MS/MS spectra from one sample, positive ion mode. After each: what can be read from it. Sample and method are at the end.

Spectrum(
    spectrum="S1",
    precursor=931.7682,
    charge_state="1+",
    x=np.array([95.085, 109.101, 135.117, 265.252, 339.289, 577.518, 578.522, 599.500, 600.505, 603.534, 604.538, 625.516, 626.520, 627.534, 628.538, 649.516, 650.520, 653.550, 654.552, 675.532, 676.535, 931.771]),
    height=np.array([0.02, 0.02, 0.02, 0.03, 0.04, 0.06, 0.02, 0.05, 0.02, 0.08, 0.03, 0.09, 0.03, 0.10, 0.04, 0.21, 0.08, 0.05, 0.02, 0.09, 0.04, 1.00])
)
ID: Likely formula C59H104O6 ([M+Na]+, ion C59H104NaO6+). Eluted at 1682 s.
Annotated peaks: m/z 95.085 C7H11+ | m/z 109.101 C8H13+ | m/z 135.117 C10H15+ | m/z 265.252 C18H33O+ | m/z 339.289 C21H39O3+ | m/z 577.518 C37H69O4+ | m/z 603.534 C39H71O4+ | m/z 627.534 C41H71O4+ | m/z 653.550 C43H73O4+ | m/z 675.532 C43H72NaO4+ | m/z 931.771 C59H104NaO6+ precursor

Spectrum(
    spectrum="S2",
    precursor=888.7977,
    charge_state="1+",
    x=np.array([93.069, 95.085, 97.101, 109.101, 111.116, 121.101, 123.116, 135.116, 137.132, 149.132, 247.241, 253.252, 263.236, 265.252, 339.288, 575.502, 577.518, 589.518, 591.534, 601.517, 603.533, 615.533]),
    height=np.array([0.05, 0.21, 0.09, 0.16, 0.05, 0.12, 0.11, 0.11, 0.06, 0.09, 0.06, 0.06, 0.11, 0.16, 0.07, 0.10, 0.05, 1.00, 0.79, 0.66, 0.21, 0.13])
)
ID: triacylglycerol; TG 53:3; C56H102O6; [M+NH4]+. Eluted at 1686 s.
Annotated peaks: m/z 93.069 C7H9+ | m/z 95.085 C7H11+ | m/z 97.101 C7H13+ | m/z 109.101 C8H13+ | m/z 111.116 C8H15+ | m/z 121.101 C9H13+ | m/z 123.116 C9H15+ | m/z 135.116 C10H15+ | m/z 137.132 C10H17+ | m/z 149.132 C11H17+ | m/z 247.241 C18H31+ | m/z 253.252 C17H33O+ | m/z 263.236 C18H31O+ | m/z 265.252 C18H33O+ | m/z 339.288 C21H39O3+ | m/z 575.502 C37H67O4+ | m/z 577.518 C37H69O4+ | m/z 589.518 C38H69O4+ | m/z 591.534 C38H71O4+ | m/z 601.517 C39H69O4+ | m/z 603.533 C39H71O4+ | m/z 615.533 C40H71O4+

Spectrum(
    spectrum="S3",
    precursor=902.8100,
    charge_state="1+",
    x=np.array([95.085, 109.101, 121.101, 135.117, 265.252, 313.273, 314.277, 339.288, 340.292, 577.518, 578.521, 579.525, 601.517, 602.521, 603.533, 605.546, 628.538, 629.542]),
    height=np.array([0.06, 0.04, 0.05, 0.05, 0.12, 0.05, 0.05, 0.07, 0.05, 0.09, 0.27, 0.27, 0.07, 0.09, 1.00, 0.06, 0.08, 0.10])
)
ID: [M+NH4]+ of TG 54:3, C57H104O6 (rule-based lipid annotation). Eluted at 1686 s.
Annotated peaks: m/z 95.085 C7H11+ | m/z 109.101 C8H13+ | m/z 121.101 C9H13+ | m/z 135.117 C10H15+ | m/z 265.252 C18H33O+ | m/z 313.273 C19H37O3+ | m/z 339.288 C21H39O3+ | m/z 577.518 C37H69O4+ | m/z 601.517 C39H69O4+ | m/z 603.533 C39H71O4+ | m/z 605.546 C39H73O4+

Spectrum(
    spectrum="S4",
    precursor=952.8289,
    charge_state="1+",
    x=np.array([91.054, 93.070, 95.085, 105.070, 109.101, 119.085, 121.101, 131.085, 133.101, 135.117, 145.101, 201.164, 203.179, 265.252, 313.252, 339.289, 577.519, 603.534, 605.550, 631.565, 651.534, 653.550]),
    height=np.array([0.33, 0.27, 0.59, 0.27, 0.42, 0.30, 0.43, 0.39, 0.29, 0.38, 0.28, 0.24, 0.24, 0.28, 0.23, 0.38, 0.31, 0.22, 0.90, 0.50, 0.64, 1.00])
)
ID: triacylglycerol; TG 58:6; C61H106O6; [M+NH4]+. Eluted at 1688 s.
Annotated peaks: m/z 91.054 C7H7+ | m/z 93.070 C7H9+ | m/z 95.085 C7H11+ | m/z 105.070 C8H9+ | m/z 109.101 C8H13+ | m/z 119.085 C9H11+ | m/z 121.101 C9H13+ | m/z 131.085 C10H11+ | m/z 133.101 C10H13+ | m/z 135.117 C10H15+ | m/z 145.101 C11H13+ | m/z 201.164 C15H21+ | m/z 203.179 C15H23+ | m/z 265.252 C18H33O+ | m/z 313.252 C22H33O+ | m/z 339.289 C21H39O3+ | m/z 577.519 C37H69O4+ | m/z 603.534 C39H71O4+ | m/z 605.550 C39H73O4+ | m/z 631.565 C41H75O4+ | m/z 651.534 C43H71O4+ | m/z 653.550 C43H73O4+

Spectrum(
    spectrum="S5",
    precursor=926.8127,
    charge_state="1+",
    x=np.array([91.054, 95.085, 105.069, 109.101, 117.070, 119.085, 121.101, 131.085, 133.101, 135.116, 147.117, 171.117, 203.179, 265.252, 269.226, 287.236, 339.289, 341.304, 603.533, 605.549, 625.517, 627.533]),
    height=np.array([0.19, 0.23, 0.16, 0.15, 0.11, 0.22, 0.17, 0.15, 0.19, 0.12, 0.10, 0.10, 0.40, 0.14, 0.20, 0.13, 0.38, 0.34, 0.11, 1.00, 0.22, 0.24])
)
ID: Lipid: TG 56:5 (C59H104O6, [M+NH4]+). Eluted at 1689 s.
Annotated peaks: m/z 91.054 C7H7+ | m/z 95.085 C7H11+ | m/z 105.069 C8H9+ | m/z 109.101 C8H13+ | m/z 117.070 C9H9+ | m/z 119.085 C9H11+ | m/z 121.101 C9H13+ | m/z 131.085 C10H11+ | m/z 133.101 C10H13+ | m/z 135.116 C10H15+ | m/z 147.117 C11H15+ | m/z 171.117 C13H15+ | m/z 203.179 C15H23+ | m/z 265.252 C18H33O+ | m/z 269.226 C20H29+ | m/z 287.236 C20H31O+ | m/z 339.289 C21H39O3+ | m/z 341.304 C21H41O3+ | m/z 603.533 C39H71O4+ | m/z 605.549 C39H73O4+ | m/z 625.517 C41H69O4+ | m/z 627.533 C41H71O4+

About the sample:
Organism or sample type: Homo sapiens
Mass spectrometer: LTQ Velos ETD
Method: LC-MS/MS lipidomics, positive mode
Material: blood plasma
Project: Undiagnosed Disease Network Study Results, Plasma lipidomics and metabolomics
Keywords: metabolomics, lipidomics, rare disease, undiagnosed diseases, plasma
